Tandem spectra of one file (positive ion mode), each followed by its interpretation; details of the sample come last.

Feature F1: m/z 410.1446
(77.940,4)
(119.030,4)
(126.867,4)
(171.081,100) (C12H11O+)
(199.133,6) (C11H19O3+)
(217.086,13) (C13H13O3+)
(224.777,3)
(329.156,4)
(367.930,8)
(368.003,5)
(375.108,48) (C19H19O8+ loss of H2O + NH3)
(410.148,13) (C19H24NO9+ precursor)
Result: Ion C19H24NO9+, likely [M+NH4]+ of C19H20O9; structure open. (p = 0.97). Energy setting: 15.

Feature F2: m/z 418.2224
(85.028,1)
(149.023,1)
(167.085,100) (C13H11+)
(168.089,10)
(233.069,2)
(243.063,3)
(256.169,37) (C17H22NO+)
(257.173,5)
(261.042,1)
(302.045,1)
(339.111,4)
(418.222,4) (C23H32NO6+ precursor)
Result: Composition C23H32NO6+; not identified further. (p = 0.98). Energy setting: 20.

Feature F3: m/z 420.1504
(57.070,3)
(71.086,5) (C5H11+)
(85.101,3)
(130.065,2)
(141.055,6) (C7H9O3+)
(149.023,8) (C8H5O3+)
(150.027,3)
(167.034,3)
(185.045,100) (C8H9O5+)
(199.079,2)
(227.092,45) (C11H15O5+)
(244.096,16) (C14H14NO3+)
(244.134,3)
Result: Formula C17H22O11 ([M+NH4]+), rings plus double bonds: 7. No structure assigned. Energy setting: 25.

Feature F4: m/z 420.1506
(57.070,10) (C4H9+)
(71.086,12) (C5H11+)
(85.101,7) (C6H13+)
(99.926,5)
(130.065,8) (C9H8N+)
(141.055,10) (C7H9O3+)
(149.023,21) (C8H5O3+)
(170.004,5)
(178.227,9)
(185.044,100) (C8H9O5+)
(198.092,9) (C13H12NO+)
(199.078,5)
(209.117,5) (C12H17O3+)
(212.905,5)
(227.091,9) (C11H15O5+)
(242.937,5)
(244.097,28) (C14H14NO3+)
(277.118,5)
Result: Ion formula probably C17H26NO11+. (p = 0.54). Energy setting: 30.

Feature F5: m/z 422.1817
(58.065,3)
(94.084,1)
(127.954,2)
(163.165,2)
(187.112,15) (C13H15O+)
(211.133,5) (C12H19O3+)
(229.016,2)
(229.143,7) (C12H21O4+)
(230.011,2)
(245.043,2)
(246.048,4)
(246.074,9)
(246.113,2)
(246.149,100) (C15H20NO2+)
(265.017,3)
(270.331,2)
(303.266,2)
(422.181,28) (C21H28NO8+ precursor)
Result: Composition C21H28NO8+; not identified further. This ion alone may not settle the call. (p = 0.91). Energy setting: 15.

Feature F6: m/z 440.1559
(85.028,6) (C4H5O2+)
(111.034,4)
(113.024,5) (C5H5O3+)
(114.066,8)
(123.044,38) (C7H7O2+)
(125.060,9) (C7H9O2+)
(137.060,100) (C8H9O2+)
(141.018,7) (C6H5O4+)
(175.176,4)
(186.844,4)
(187.112,7) (C13H15O+)
(188.927,5)
(229.086,8) (C14H13O3+)
(242.861,5)
(246.112,6) (C14H16NO3+)
(246.150,5) (C15H20NO2+)
(247.097,44) (C14H15O4+)
(428.970,5)
Result: Ion C20H26NO10+, likely [M+NH4]+ of C20H22O10; structure open. (p = 0.97). Energy setting: 40.

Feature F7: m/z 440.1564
(70.059,3)
(85.028,11) (C4H5O2+)
(91.054,3)
(98.104,3)
(103.081,3)
(114.066,6)
(119.049,3)
(123.044,49) (C7H7O2+)
(125.060,9) (C7H9O2+)
(137.060,100) (C8H9O2+)
(141.018,4) (C6H5O4+)
(147.117,8) (C11H15+)
(187.112,3)
(189.055,3)
(193.123,4) (C12H17O2+)
(205.940,3)
(247.096,7) (C14H15O4+)
(321.918,3)
Result: Ion C20H26NO10+, likely [M+NH4]+ of C20H22O10; structure open. (p = 0.96). Energy setting: 50.

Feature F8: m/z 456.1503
(81.034,52) (C5H5O+)
(123.044,6) (C7H7O2+)
(170.060,15) (C11H8NO+)
(189.223,6)
(195.065,100) (C10H11O4+)
(211.754,5)
(226.955,5)
(245.080,12) (C14H13O4+)
(263.092,66) (C14H15O5+)
(277.794,5)
(280.159,5)
(287.092,6) (C16H15O5+)
(322.849,6)
(341.102,8) (C19H17O6+)
(367.082,8) (C20H15O7+ loss of H11NO4)
(385.093,8) (C20H17O8+ loss of H9NO3)
(403.103,7) (C20H19O9+ loss of 2 H2O + NH3)
(415.092,10)
Result: Ion C20H26NO11+, likely [M+NH4]+ of C20H22O11; structure open. (p = 0.95). Energy setting: 20.

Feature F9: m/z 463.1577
(85.028,5) (C4H5O2+)
(86.032,1)
(100.052,1)
(225.778,1)
(227.128,2)
(228.131,2)
(267.058,5)
(277.086,1)
(286.200,1)
(287.125,100) (C15H20NaO4+)
(287.205,3)
(295.090,1)
(299.116,1)
(390.107,1)
(421.139,1)
(429.788,1)
(439.844,1)
(445.226,2)
Result: Composition C21H28NaO10+; not identified further. (p = 0.94). Energy setting: 30.

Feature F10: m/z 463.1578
(69.034,5) (C4H5O+)
(85.029,50) (C4H5O2+)
(86.032,15)
(100.075,4)
(108.081,3)
(113.023,3)
(162.991,2)
(178.226,8)
(199.021,3)
(207.081,3)
(227.095,3)
(251.107,3)
(267.059,6)
(287.126,100) (C15H20NaO4+)
(287.205,6)
(300.134,3)
(305.124,5) (C13H21O8+)
(315.111,3)
Result: Ion C21H28NaO10+, likely [M+Na]+ of C21H28O10; structure open. (p = 0.90). Energy setting: 40.

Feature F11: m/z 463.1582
(85.029,1)
(287.126,100) (C15H20NaO4+)
(463.158,2) (C21H28NaO10+ precursor)
Result: Composition C21H28NaO10+; not identified further. (p = 0.94). Energy setting: 25.

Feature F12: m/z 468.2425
(122.027,87) (C3H8NO2S+)
(157.101,12) (C12H13+)
(159.117,11) (C12H15+)
(251.180,15) (C19H23+)
(274.114,22)
(275.180,17) (C21H23+)
(291.121,15)
(292.125,24)
(292.155,12) (C16H22NO4+)
(293.190,24) (C21H25O+)
(311.201,71) (C21H27O2+)
(329.212,32) (C21H29O3+)
(343.173,49) (C21H27O2S+)
(361.185,19) (C21H29O3S+)
(432.221,17) (C24H34NO4S+ loss of 2 H2O)
(450.232,17) (C24H36NO5S+ loss of H2O)
(451.216,27) (C24H35O6S+ loss of NH3)
(468.242,100) (C24H38NO6S+ precursor)
Result: Ion C24H38NO6S+, likely [M+H]+ of C24H37NO6S; structure open. (p = 0.97). Energy setting: 25.

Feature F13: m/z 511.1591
(91.972,1)
(93.090,1)
(98.021,2)
(99.061,1)
(165.873,2)
(170.060,16) (C11H8NO+)
(188.991,1)
(192.042,2)
(227.081,3)
(267.074,100) (C13H12N2NaO3+)
(273.997,2)
(301.050,2)
(309.665,1)
(317.933,1)
(348.236,2)
(394.054,1)
(402.372,1)
(436.739,1)
Result: Composition C26H24N4NaO6+; not identified further. (p = 0.95). Energy setting: 20.

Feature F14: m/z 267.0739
(67.054,4)
(79.054,3)
(81.070,4)
(85.028,5) (C4H5O2+)
(93.070,4)
(98.021,14) (C2H5NNaO2+)
(105.070,5) (C8H9+)
(107.049,8) (C7H7O+)
(107.085,3)
(142.065,4)
(147.080,4)
(155.085,4) (C12H11+)
(170.060,100) (C11H8NO+ loss of C2H4NNaO2)
(197.028,4)
(198.024,13)
(216.891,5)
(225.127,3)
(239.051,3)
Result: Ion C13H12N2NaO3+, likely [M+Na]+ of C13H12N2O3; structure open. (p = 0.90). Energy setting: 40.
Possible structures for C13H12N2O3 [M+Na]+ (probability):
  Indolyl-3-acryloylglycine, O=C(O)CNC(=O)C=Cc1c[nH]c2ccccc12, p=0.48
  2-[3-(1H-indol-2-yl)prop-2-enoylamino]acetic acid, O=C(O)CNC(=O)C=Cc1cc2ccccc2[nH]1, p=0.16
  something else, p=0.36

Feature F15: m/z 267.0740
(55.054,2)
(56.965,4)
(79.054,3)
(81.070,3)
(84.960,3)
(91.054,4)
(93.070,3)
(105.070,4)
(107.049,3)
(115.054,21) (C9H7+)
(142.065,19) (C10H8N+)
(143.085,2)
(155.085,2)
(170.060,100) (C11H8NO+ loss of C2H4NNaO2)
(195.080,2)
(197.028,4)
(198.024,11)
(209.096,2)
Result: Ion C13H12N2NaO3+, likely [M+Na]+ of C13H12N2O3; structure open. (p = 0.91). Energy setting: 50.
Possible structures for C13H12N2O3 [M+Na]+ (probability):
  Indolyl-3-acryloylglycine, O=C(O)CNC(=O)C=Cc1c[nH]c2ccccc12, p=0.48
  2-[3-(1H-indol-2-yl)prop-2-enoylamino]acetic acid, O=C(O)CNC(=O)C=Cc1cc2ccccc2[nH]1, p=0.16
  something else, p=0.36

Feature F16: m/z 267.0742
(56.965,2)
(81.070,3)
(84.960,2)
(91.054,2)
(93.070,2)
(98.021,9) (C2H5NNaO2+)
(98.984,2)
(115.054,3)
(142.065,4) (C10H8N+)
(170.060,100) (C11H8NO+ loss of C2H4NNaO2)
(197.028,2)
(198.024,14)
(209.096,2)
(209.983,2)
(216.891,3)
(224.119,2)
(225.128,2)
(239.050,4)
Result: Ion C13H12N2NaO3+, likely [M+Na]+ of C13H12N2O3; structure open. (p = 0.92). Energy setting: 40.
Possible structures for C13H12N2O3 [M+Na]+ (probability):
  Indolyl-3-acryloylglycine, O=C(O)CNC(=O)C=Cc1c[nH]c2ccccc12, p=0.48
  2-[3-(1H-indol-2-yl)prop-2-enoylamino]acetic acid, O=C(O)CNC(=O)C=Cc1cc2ccccc2[nH]1, p=0.16
  something else, p=0.36

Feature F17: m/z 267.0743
(95.086,3)
(98.021,46) (C2H5NNaO2+)
(109.101,3)
(114.128,3)
(130.065,2)
(170.060,100) (C11H8NO+ loss of C2H4NNaO2)
(192.042,22) (C11H7NNaO+ loss of C2H5NO2)
(198.024,10)
(209.982,2)
(211.112,1)
(216.891,1)
(225.128,7)
(226.019,6)
(226.047,2)
(239.050,12)
(244.058,2)
(252.151,2)
(267.075,4) (C13H12N2NaO3+ precursor)
Result: Ion C13H12N2NaO3+, likely [M+Na]+ of C13H12N2O3; structure open. (p = 0.99). Energy setting: 30.
Possible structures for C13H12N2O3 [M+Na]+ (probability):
  Indolyl-3-acryloylglycine, O=C(O)CNC(=O)C=Cc1c[nH]c2ccccc12, p=0.29
  2-[3-(1H-indol-2-yl)prop-2-enoylamino]acetic acid, O=C(O)CNC(=O)C=Cc1cc2ccccc2[nH]1, p=0.14
  something else, p=0.57

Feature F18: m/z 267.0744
(95.086,3)
(98.021,44) (C2H5NNaO2+)
(107.085,2)
(109.102,3)
(133.101,2)
(147.117,2)
(170.060,100) (C11H8NO+ loss of C2H4NNaO2)
(189.091,3)
(192.042,26) (C11H7NNaO+ loss of C2H5NO2)
(197.133,3)
(198.024,7)
(209.983,4)
(216.892,2)
(224.120,2)
(225.128,5)
(226.019,8)
(239.051,8)
(249.161,3)
Result: Ion C13H12N2NaO3+, likely [M+Na]+ of C13H12N2O3; structure open. (p = 0.97). Energy setting: 30.
Possible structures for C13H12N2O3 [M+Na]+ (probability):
  Indolyl-3-acryloylglycine, O=C(O)CNC(=O)C=Cc1c[nH]c2ccccc12, p=0.29
  2-[3-(1H-indol-2-yl)prop-2-enoylamino]acetic acid, O=C(O)CNC(=O)C=Cc1cc2ccccc2[nH]1, p=0.14
  something else, p=0.57

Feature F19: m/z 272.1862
(60.081,2)
(83.086,3)
(84.960,3)
(85.029,100) (C4H5O2+)
(86.032,39)
(107.049,2)
(111.081,14) (C7H11O+)
(112.084,13)
(123.044,3)
(129.091,11) (C7H13O2+)
(130.095,10)
(179.034,3)
(194.911,3)
(196.113,3)
(206.049,2)
(213.113,4)
(214.116,12)
(256.134,3)
Result: Level 3: CAR 7:1 | C14H25NO4 | [M+H]+. Energy setting: 30.

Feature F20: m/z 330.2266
(60.081,3) (C3H10N+)
(85.029,8) (C4H5O2+)
(89.060,2)
(109.101,2) (C8H13+)
(123.117,5) (C9H15+)
(130.050,3) (C5H8NO3+)
(133.086,2)
(133.101,4) (C10H13+)
(151.112,7) (C10H15O+)
(169.122,5) (C10H17O2+)
(178.225,3)
(253.144,9) (C14H21O4+ loss of C3H11NO)
(266.874,4)
(289.017,2)
(306.902,2)
(307.027,4)
(312.126,2)
(330.228,100) (C17H32NO5+ precursor)
Result: acylcarnitine; CAR 10:1;O; C17H31NO5; [M+H]+. Energy setting: 20.

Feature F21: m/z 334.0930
(85.029,6) (C4H5O2+)
(113.023,3)
(130.066,100) (C9H8N+)
(131.034,2)
(141.018,6) (C6H5O4+)
(157.086,2)
(158.089,2)
(170.060,3)
(172.076,3)
(176.071,9) (C10H10NO2+)
(251.899,4)
(269.872,6)
(270.077,3)
(270.870,4)
(287.883,2)
(288.087,4)
(288.881,4)
(306.098,2)
Result: Composition C16H16NO7+; not identified further. (p = 0.99). Energy setting: 25.
Possible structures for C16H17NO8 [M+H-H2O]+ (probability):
  Indolylacetylglucuronide, O=C(Cc1c[nH]c2ccccc12)OC1OC(C(=O)O)C(O)C(O)C1O, p=0.07
  O=C(O)Cc1cn(C2OC(C(=O)O)C(O)C(O)C2O)c2ccccc12 (in silico), p=0.04
  something else, p=0.89

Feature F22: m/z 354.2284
(60.081,12) (C3H10N+)
(85.029,39) (C4H5O2+)
(105.070,5) (C8H9+)
(131.085,5) (C10H11+)
(133.102,51) (C10H13+)
(144.102,4) (C7H14NO2+)
(147.117,6) (C11H15+)
(157.050,5) (C7H9O4+)
(157.101,5) (C12H13+)
(175.112,9) (C12H15O+)
(178.086,6) (C10H12NO2+)
(178.227,4)
(233.049,7)
(251.060,24)
(290.890,7)
(308.901,33)
(336.218,23) (C19H30NO4+ loss of H2O)
(354.228,100) (C19H32NO5+ precursor)
Result: Lipid: CAR 12:3;O (C19H31NO5, [M+H]+). Energy setting: 25.

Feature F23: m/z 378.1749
(81.070,2)
(121.101,13) (C9H13+)
(139.112,2)
(141.018,1)
(149.096,5) (C10H13O+)
(167.107,100) (C10H15O2+)
(170.060,13) (C11H8NO+)
(178.227,2)
(185.117,5) (C10H17O3+)
(202.144,2)
(203.082,3)
(225.791,2)
(227.083,1)
(320.020,1)
(327.321,1)
(337.987,2)
(354.826,1)
(355.826,2)
Result: Ion C16H28NO9+, likely [M+NH4]+ of C16H24O9; structure open. (p = 0.97). Energy setting: 20.

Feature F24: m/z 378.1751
(100.076,3)
(114.079,2)
(121.101,15) (C9H13+)
(123.926,2)
(125.096,2)
(136.048,2)
(139.112,3)
(149.096,3)
(167.107,100) (C10H15O2+)
(170.060,19) (C11H8NO+)
(185.117,8) (C10H17O3+)
(185.165,3)
(192.043,2)
(202.085,4)
(203.071,5) (C12H11O3+)
(203.110,2)
(337.987,2)
(360.147,3)
Result: Ion C16H28NO9+, likely [M+NH4]+ of C16H24O9; structure open. (p = 0.97). Energy setting: 20.

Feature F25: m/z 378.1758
(100.076,3)
(121.101,13) (C9H13+)
(122.865,3)
(144.827,3)
(149.096,3)
(167.107,100) (C10H15O2+)
(170.060,26) (C11H8NO+)
(173.814,3)
(175.023,2)
(178.229,4)
(185.118,7) (C10H17O3+)
(281.702,3)
(313.771,3)
(318.151,3)
(340.226,2)
(360.149,3)
Result: Composition C16H28NO9+; not identified further. (p = 0.99). Energy setting: 20.

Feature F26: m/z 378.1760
(56.994,2)
(121.101,9) (C9H13+)
(135.180,3)
(136.048,5)
(149.096,3)
(167.107,100) (C10H15O2+)
(170.060,18) (C11H8NO+)
(179.090,3)
(185.117,14) (C10H17O3+)
(194.941,3)
(202.144,6) (C10H20NO3+)
(295.940,2)
(325.070,2)
(336.988,5)
(337.988,5)
(360.122,3)
(360.149,4)
(378.175,5) (C16H28NO9+ precursor)
Result: Ion C16H28NO9+, likely [M+NH4]+ of C16H24O9; structure open. (p = 0.96). Energy setting: 15.

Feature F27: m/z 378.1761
(53.013,2)
(83.002,2)
(102.104,2)
(120.846,2)
(121.102,13) (C9H13+)
(149.097,3)
(151.900,2)
(167.107,100) (C10H15O2+)
(170.061,7) (C11H8NO+)
(185.118,8) (C10H17O3+)
(185.166,2)
(196.125,2)
(202.145,3)
(203.070,4)
(227.204,2)
(234.010,2)
(336.987,2)
(359.214,2)
Result: Ion C16H28NO9+, likely [M+NH4]+ of C16H24O9; structure open. (p = 0.97). Energy setting: 20.

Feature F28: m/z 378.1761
(52.007,2)
(69.921,2)
(96.091,3)
(121.101,15) (C9H13+)
(136.904,2)
(149.097,3)
(167.107,100) (C10H15O2+)
(170.061,8) (C11H8NO+)
(185.118,6) (C10H17O3+)
(191.789,2)
(202.145,4)
(245.942,3)
(260.913,3)
(360.148,2)
(360.314,3)
Result: Ion C16H28NO9+, likely [M+NH4]+ of C16H24O9; structure open. (p = 0.97). Energy setting: 20.

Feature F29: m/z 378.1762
(59.049,10) (C3H7O+)
(67.054,7) (C5H7+)
(79.054,14) (C6H7+)
(81.070,23) (C6H9+)
(85.028,12) (C4H5O2+)
(86.097,8)
(93.070,62) (C7H9+)
(95.086,20) (C7H11+)
(105.070,9) (C8H9+)
(111.044,9) (C6H7O2+)
(121.101,100) (C9H13+)
(136.048,6)
(139.112,5) (C9H15O+)
(142.065,8)
(167.106,12) (C10H15O2+)
(170.060,82) (C11H8NO+)
(200.919,7)
(228.033,6)
Result: Composition C16H28NO9+; not identified further. (p = 0.94). Energy setting: 50.

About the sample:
Species named by the depositors: Homo sapiens
Dataset: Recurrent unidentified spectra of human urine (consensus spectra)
